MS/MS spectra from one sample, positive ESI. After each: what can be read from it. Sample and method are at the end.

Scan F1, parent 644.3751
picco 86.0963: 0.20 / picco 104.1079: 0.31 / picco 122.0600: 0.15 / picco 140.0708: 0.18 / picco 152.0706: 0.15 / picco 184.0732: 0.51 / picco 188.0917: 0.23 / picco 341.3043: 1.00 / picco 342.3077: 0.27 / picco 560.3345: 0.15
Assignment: Composition C29H59NO12P+; not identified further. Likely class: Glycerophospholipids. Estimated probability 0.94. tR 316 s.
Assigned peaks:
- m/z 86.0963 C5H12N+
- m/z 104.1079 C5H14NO+
- m/z 122.0600 C7H8NO+
- m/z 140.0708 C7H10NO2+
- m/z 152.0706 C8H10NO2+
- m/z 184.0732 C5H15NO4P+
- m/z 188.0917 C8H14NO4+
- m/z 341.3043 C21H41O3+
- m/z 560.3345 C28H51NO8P+
Chance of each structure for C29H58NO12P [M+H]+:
- CCCCCCCCCCCCCCCCCC(=O)OC(CO)COP(=O)(O)OCCNCC1(O)OCC(O)C(O)C1O (10%)
- CCCCCCCCCCCCCCCCCC(=O)OCC(O)COP(=O)(O)OCCNCC1(O)OCC(O)C(O)C1O (9%)
- CCCCCCCCCCCCCCCCCC(=O)OCC(O)COP(=O)(O)OCCNC1OC(CO)C(O)C(O)C1O (in silico) (4%)
- CCCCCCCCCCCCCCCCCC(=O)OC(CO)COP(=O)(O)OCCNC1OC(CO)C(O)C(O)C1O (in silico) (3%)
- something else (74%)

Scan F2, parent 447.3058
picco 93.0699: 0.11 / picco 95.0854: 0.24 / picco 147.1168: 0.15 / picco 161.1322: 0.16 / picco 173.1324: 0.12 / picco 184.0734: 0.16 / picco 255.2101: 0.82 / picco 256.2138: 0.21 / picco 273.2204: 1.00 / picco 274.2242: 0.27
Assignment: C27H43O5+; most likely C27H42O5 as [M+H]+. No structure assigned. Estimated probability 0.92. tR 317 s.
Assigned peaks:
- m/z 93.0699 C7H9+
- m/z 95.0854 C7H11+
- m/z 147.1168 C11H15+
- m/z 161.1322 C12H17+
- m/z 173.1324 C13H17+
- m/z 184.0734 C9H12O4+•
- m/z 255.2101 C19H27+
- m/z 273.2204 C19H29O+
Chance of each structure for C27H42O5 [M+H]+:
- CC1COC2(OC3CC4C5CCC6CC(O)CCC6(C)C5CCC4(C)C3C2C)C(O)C1=O (10%)
- CC1C2C(CC3C4CCC5CC(O)CCC5(C)C4CCC32C)OC12CCC(C(=O)O)CO2 (in silico) (7%)
- something else (83%)

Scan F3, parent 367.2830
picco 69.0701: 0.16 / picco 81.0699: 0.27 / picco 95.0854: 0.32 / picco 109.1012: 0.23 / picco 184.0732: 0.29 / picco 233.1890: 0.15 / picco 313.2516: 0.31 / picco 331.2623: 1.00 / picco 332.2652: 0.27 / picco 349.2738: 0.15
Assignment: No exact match. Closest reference: Acaranoic acid, CCCCCCCCCCC1CC(C(=O)O)C(C)C(=O)O1 ([M+H]+ 299.2217), shifted by +68.0626 (+C5H8). That gives C22H38O4 ([M+H]+). The link is tentative. tR 322 s.
Assigned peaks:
- m/z 69.0701 C5H9+
- m/z 81.0699 C6H9+
- m/z 95.0854 C7H11+
- m/z 109.1012 C8H13+
- m/z 313.2516 C22H33O+
- m/z 331.2623 C22H35O2+
- m/z 349.2738 C22H37O3+

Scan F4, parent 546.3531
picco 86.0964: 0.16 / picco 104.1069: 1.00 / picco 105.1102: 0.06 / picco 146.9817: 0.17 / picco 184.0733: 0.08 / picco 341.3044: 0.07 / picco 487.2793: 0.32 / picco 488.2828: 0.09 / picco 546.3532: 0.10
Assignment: Composition C26H54NNaO7P+; not identified further. Likely class: Glycerophospholipids. Estimated probability 1.00. tR 324 s.
Assigned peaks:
- m/z 86.0964 C5H12N+
- m/z 104.1069 C5H14NO+
- m/z 146.9817 C2H5NaO4P+
- m/z 341.3044 C21H41O3+
- m/z 487.2793 C23H45NaO7P+
- m/z 546.3532 C26H54NNaO7P+ precursor

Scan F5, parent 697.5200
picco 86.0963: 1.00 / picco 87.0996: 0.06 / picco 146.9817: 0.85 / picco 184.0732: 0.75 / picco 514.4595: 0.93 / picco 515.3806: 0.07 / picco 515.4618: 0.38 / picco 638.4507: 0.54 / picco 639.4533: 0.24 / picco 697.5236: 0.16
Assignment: C37H75N2NaO6P+; most likely C37H75N2O6P as [M+Na]+. No structure assigned. Estimated probability 0.93. tR 326 s.
Assigned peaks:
- m/z 86.0963 C5H12N+
- m/z 146.9817 C2H5NaO4P+
- m/z 515.3806 C27H57NaO5P+
- m/z 638.4507 C34H66NNaO6P+
- m/z 697.5236 C37H75N2NaO6P+ precursor

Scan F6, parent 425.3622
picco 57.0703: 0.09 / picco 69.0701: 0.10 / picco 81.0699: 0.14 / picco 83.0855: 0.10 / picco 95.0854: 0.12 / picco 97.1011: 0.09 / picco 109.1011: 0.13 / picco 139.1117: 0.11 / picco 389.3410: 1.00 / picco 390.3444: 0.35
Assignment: C26H49O4+; most likely C26H48O4 as [M+H]+. No structure assigned. Likely class: Fatty Acyls. Estimated probability 0.96. tR 329 s.
Assigned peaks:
- m/z 57.0703 C4H9+
- m/z 69.0701 C5H9+
- m/z 81.0699 C6H9+
- m/z 83.0855 C6H11+
- m/z 95.0854 C7H11+
- m/z 97.1011 C7H13+
- m/z 109.1011 C8H13+
- m/z 139.1117 C9H15O+
- m/z 389.3410 C26H45O2+

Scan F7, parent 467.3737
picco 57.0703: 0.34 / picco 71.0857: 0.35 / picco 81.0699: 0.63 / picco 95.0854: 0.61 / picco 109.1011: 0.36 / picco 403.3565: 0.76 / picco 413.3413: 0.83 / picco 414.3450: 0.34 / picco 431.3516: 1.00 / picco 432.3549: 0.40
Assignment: Best ion formula, uncertain: C28H51O5+. Estimated probability 0.54. tR 330 s.
Assigned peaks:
- m/z 57.0703 C4H9+
- m/z 71.0857 C5H11+
- m/z 81.0699 C6H9+
- m/z 95.0854 C7H11+
- m/z 109.1011 C8H13+
- m/z 403.3565 C27H47O2+
- m/z 413.3413 C28H45O2+
- m/z 431.3516 C28H47O3+

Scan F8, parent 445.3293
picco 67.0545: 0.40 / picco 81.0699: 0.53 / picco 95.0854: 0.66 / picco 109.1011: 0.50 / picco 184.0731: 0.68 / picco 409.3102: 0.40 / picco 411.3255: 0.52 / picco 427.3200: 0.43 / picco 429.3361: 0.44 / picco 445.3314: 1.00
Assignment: Formula only (level 4): ion C28H45O4+; adduct uncertain. tR 334 s.
Assigned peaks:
- m/z 67.0545 C5H7+
- m/z 81.0699 C6H9+
- m/z 95.0854 C7H11+
- m/z 109.1011 C8H13+
- m/z 184.0731 C9H12O4+•
- m/z 409.3102 C28H41O2+
- m/z 427.3200 C28H43O3+
- m/z 445.3314 C28H45O4+ precursor

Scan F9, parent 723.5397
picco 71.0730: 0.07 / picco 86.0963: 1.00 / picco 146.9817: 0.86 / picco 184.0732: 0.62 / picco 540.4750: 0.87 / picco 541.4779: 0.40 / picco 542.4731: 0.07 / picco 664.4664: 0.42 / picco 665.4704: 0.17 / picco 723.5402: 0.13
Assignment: C39H77N2NaO6P+; most likely C39H77N2O6P as [M+Na]+. No structure assigned. Likely class: Sphingolipids. Estimated probability 0.96. tR 334 s.
Assigned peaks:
- m/z 86.0963 C5H12N+
- m/z 146.9817 C2H5NaO4P+
- m/z 542.4731 C32H65NO3P+
- m/z 664.4664 C36H68NNaO6P+
- m/z 723.5402 C39H77N2NaO6P+ precursor

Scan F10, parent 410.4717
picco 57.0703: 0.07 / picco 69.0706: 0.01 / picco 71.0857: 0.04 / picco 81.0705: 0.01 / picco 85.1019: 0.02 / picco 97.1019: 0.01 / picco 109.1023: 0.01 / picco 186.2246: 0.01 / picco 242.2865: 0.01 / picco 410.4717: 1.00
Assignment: Composition C28H60N+; not identified further. Likely class: Organonitrogen compounds. Estimated probability 0.99. tR 341 s.
Assigned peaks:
- m/z 57.0703 C4H9+
- m/z 69.0706 C5H9+
- m/z 71.0857 C5H11+
- m/z 85.1019 C6H13+
- m/z 97.1019 C7H13+
- m/z 410.4717 C28H60N+ precursor

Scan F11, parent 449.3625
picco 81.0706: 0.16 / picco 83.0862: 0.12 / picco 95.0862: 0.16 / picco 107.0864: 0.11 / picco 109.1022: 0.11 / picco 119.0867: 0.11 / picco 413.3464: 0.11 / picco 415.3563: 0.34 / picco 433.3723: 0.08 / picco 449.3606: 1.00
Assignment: The ion is best explained as C28H49O4+. tR 346 s.
Assigned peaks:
- m/z 81.0706 C6H9+
- m/z 83.0862 C6H11+
- m/z 95.0862 C7H11+
- m/z 107.0864 C8H11+
- m/z 109.1022 C8H13+
- m/z 449.3606 C28H49O4+ precursor

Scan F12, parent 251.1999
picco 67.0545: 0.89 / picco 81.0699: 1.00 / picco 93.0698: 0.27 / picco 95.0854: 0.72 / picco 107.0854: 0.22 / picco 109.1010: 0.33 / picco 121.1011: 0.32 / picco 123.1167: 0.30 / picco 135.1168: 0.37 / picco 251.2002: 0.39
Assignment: Composition C16H27O2+; not identified further. Likely class: Fatty Acyls. Estimated probability 1.00. tR 347 s.
Assigned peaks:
- m/z 67.0545 C5H7+
- m/z 81.0699 C6H9+
- m/z 93.0698 C7H9+
- m/z 95.0854 C7H11+
- m/z 107.0854 C8H11+
- m/z 109.1010 C8H13+
- m/z 121.1011 C9H13+
- m/z 123.1167 C9H15+
- m/z 135.1168 C10H15+
- m/z 251.2002 C16H27O2+ precursor

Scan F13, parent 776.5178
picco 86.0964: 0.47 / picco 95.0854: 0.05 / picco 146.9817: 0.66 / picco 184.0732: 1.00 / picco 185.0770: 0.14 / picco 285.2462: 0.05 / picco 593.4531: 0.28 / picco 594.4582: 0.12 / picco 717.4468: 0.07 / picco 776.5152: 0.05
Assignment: Composition C42H76NNaO8P+; not identified further. Likely class: Glycerophospholipids. Estimated probability 0.99. tR 351 s.
Assigned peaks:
- m/z 86.0964 C5H12N+
- m/z 95.0854 C7H11+
- m/z 146.9817 C2H5NaO4P+
- m/z 717.4468 C39H67NaO8P+
- m/z 776.5152 C42H76NNaO8P+ precursor

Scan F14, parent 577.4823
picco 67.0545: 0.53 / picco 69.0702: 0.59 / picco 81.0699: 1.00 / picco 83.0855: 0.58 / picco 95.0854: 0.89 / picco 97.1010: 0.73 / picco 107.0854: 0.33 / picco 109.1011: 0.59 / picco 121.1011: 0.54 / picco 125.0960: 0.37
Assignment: Best ion formula, uncertain: C36H65O5+. Estimated probability 0.56. tR 354 s.
Assigned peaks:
- m/z 67.0545 C5H7+
- m/z 69.0702 C5H9+
- m/z 81.0699 C6H9+
- m/z 83.0855 C6H11+
- m/z 95.0854 C7H11+
- m/z 97.1010 C7H13+
- m/z 107.0854 C8H11+
- m/z 109.1011 C8H13+
- m/z 121.1011 C9H13+
- m/z 125.0960 C8H13O+

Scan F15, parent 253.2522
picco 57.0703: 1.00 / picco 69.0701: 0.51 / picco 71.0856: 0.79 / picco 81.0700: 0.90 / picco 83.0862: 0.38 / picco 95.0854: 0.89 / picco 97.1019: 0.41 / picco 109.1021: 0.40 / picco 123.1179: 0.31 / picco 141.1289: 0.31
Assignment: Composition C17H33O+; not identified further. Likely class: Fatty Acyls. Estimated probability 1.00. tR 356 s.
Assigned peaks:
- m/z 57.0703 C4H9+
- m/z 69.0701 C5H9+
- m/z 71.0856 C5H11+
- m/z 81.0700 C6H9+
- m/z 83.0862 C6H11+
- m/z 95.0854 C7H11+
- m/z 97.1019 C7H13+
- m/z 109.1021 C8H13+

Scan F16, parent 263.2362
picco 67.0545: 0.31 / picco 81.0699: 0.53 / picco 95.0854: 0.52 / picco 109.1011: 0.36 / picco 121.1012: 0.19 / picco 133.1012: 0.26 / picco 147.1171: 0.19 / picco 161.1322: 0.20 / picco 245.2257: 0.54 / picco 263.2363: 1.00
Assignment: Composition C18H31O+; not identified further. Likely class: Fatty Acyls. Estimated probability 1.00. tR 358 s.
Assigned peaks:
- m/z 67.0545 C5H7+
- m/z 81.0699 C6H9+
- m/z 95.0854 C7H11+
- m/z 109.1011 C8H13+
- m/z 121.1012 C9H13+
- m/z 133.1012 C10H13+
- m/z 147.1171 C11H15+
- m/z 161.1322 C12H17+
- m/z 245.2257 C18H29+
- m/z 263.2363 C18H31O+ precursor

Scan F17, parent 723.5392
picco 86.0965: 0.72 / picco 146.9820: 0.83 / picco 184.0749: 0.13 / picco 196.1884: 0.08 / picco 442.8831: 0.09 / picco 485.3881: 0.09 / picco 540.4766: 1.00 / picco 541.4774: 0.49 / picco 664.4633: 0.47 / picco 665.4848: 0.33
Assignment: C39H77N2NaO6P+; most likely C39H77N2O6P as [M+Na]+. No structure assigned. Likely class: Sphingolipids. Estimated probability 0.96. tR 366 s.
Assigned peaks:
- m/z 86.0965 C5H12N+
- m/z 146.9820 C2H5NaO4P+
- m/z 184.0749 C12H10NO+
- m/z 664.4633 C36H68NNaO6P+
- m/z 665.4848 C37H71NaO6P+

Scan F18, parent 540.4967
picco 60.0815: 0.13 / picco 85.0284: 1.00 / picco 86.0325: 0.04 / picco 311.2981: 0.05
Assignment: Composition C33H66NO4+; not identified further. Likely class: Fatty Acyls. Estimated probability 1.00. tR 374 s.
Assigned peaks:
- m/z 60.0815 C3H10N+
- m/z 85.0284 C4H5O2+

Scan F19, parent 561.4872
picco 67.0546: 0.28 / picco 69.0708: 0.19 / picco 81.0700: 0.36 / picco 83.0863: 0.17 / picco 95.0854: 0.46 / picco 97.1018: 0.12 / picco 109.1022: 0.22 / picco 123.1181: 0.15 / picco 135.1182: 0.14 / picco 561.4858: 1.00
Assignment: Composition C36H65O4+; not identified further. Estimated probability 1.00. tR 378 s.
Assigned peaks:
- m/z 67.0546 C5H7+
- m/z 69.0708 C5H9+
- m/z 81.0700 C6H9+
- m/z 83.0863 C6H11+
- m/z 95.0854 C7H11+
- m/z 97.1018 C7H13+
- m/z 561.4858 C36H65O4+ precursor
Chance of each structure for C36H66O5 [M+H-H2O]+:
- CCCCCCC(O)CC=CCCCCCCCC(=O)OC(=O)CCCCCCCC=CCC(O)CCCCCC (4%)
- CCCCCC=CCC(CCCCCCCCC(=O)O)OC(CC=CCCCCC)CCCCCCCCC(=O)O (4%)
- CCCCCCC(CC=CCCCCCCCC(=O)O)OC(CC=CCCCCCCCC(=O)O)CCCCCC (4%)
- CCCCCCC(O)CC=CCCCCCCCC(=O)OC(CC=CCCCCCCCC(=O)O)CCCCCC (3%)
- something else (85%)

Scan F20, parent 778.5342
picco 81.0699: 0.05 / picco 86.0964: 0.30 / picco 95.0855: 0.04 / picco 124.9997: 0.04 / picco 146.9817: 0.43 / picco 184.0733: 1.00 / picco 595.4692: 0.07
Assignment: Composition C42H78NNaO8P+; not identified further. Likely class: Glycerophospholipids. Estimated probability 0.97. tR 395 s.
Assigned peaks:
- m/z 81.0699 C6H9+
- m/z 86.0964 C5H12N+
- m/z 95.0855 C7H11+
- m/z 146.9817 C2H5NaO4P+

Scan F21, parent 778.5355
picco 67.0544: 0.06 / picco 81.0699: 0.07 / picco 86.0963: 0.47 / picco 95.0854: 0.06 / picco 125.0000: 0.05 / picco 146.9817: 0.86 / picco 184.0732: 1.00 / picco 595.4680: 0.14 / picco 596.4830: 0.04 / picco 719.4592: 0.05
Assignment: Composition C42H78NNaO8P+; not identified further. Likely class: Glycerophospholipids. Estimated probability 0.97. tR 416 s.
Assigned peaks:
- m/z 67.0544 C5H7+
- m/z 81.0699 C6H9+
- m/z 86.0963 C5H12N+
- m/z 95.0854 C7H11+
- m/z 146.9817 C2H5NaO4P+
- m/z 719.4592 C39H69NaO8P+

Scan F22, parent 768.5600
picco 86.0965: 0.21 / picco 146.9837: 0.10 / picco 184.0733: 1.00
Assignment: Best ion formula, uncertain: C43H79NO8P+. tR 441 s.
Assigned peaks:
- m/z 86.0965 C5H12N+
- m/z 146.9837 C4H4O4P+
- m/z 184.0733 C5H15NO4P+

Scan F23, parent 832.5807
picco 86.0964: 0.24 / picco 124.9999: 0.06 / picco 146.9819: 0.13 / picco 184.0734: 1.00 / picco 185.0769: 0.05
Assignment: Lipid PC 40:7 (C48H82NO8P, [M+H]+); chains and positions are not fixed. Estimated probability 0.92. tR 450 s.
Assigned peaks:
- m/z 86.0964 C5H12N+
- m/z 124.9999 C2H6O4P+
- m/z 184.0734 C5H15NO4P+

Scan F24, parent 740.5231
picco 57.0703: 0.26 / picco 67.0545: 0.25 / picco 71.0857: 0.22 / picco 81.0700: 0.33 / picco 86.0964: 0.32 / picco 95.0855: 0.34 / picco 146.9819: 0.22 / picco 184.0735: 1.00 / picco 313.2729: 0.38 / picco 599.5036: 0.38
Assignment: Composition C41H75NO8P+; not identified further. Estimated probability 1.00. tR 461 s.
Assigned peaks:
- m/z 57.0703 C4H9+
- m/z 67.0545 C5H7+
- m/z 71.0857 C5H11+
- m/z 81.0700 C6H9+
- m/z 86.0964 C5H12N+
- m/z 95.0855 C7H11+
- m/z 184.0735 C5H15NO4P+
- m/z 313.2729 C19H37O3+
- m/z 599.5036 C39H67O4+

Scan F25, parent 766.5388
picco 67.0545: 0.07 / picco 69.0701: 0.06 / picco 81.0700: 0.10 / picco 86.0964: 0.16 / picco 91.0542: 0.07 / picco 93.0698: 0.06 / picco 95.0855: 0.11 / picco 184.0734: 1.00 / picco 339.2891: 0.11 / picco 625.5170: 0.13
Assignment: Composition C43H77NO8P+; not identified further. Estimated probability 0.98. tR 462 s.
Assigned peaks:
- m/z 67.0545 C5H7+
- m/z 69.0701 C5H9+
- m/z 81.0700 C6H9+
- m/z 86.0964 C5H12N+
- m/z 91.0542 C7H7+
- m/z 93.0698 C7H9+
- m/z 95.0855 C7H11+
- m/z 184.0734 C5H15NO4P+
- m/z 339.2891 C21H39O3+

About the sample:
Sample origin: Homo sapiens
Instrument: Q Exactive
Preparation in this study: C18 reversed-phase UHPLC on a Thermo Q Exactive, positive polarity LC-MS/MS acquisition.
Method: C18 RP-UHPLC, positive mode, Q Exactive
Material: blood plasma
Project: ONR HumanStudy
Tags: Sleep
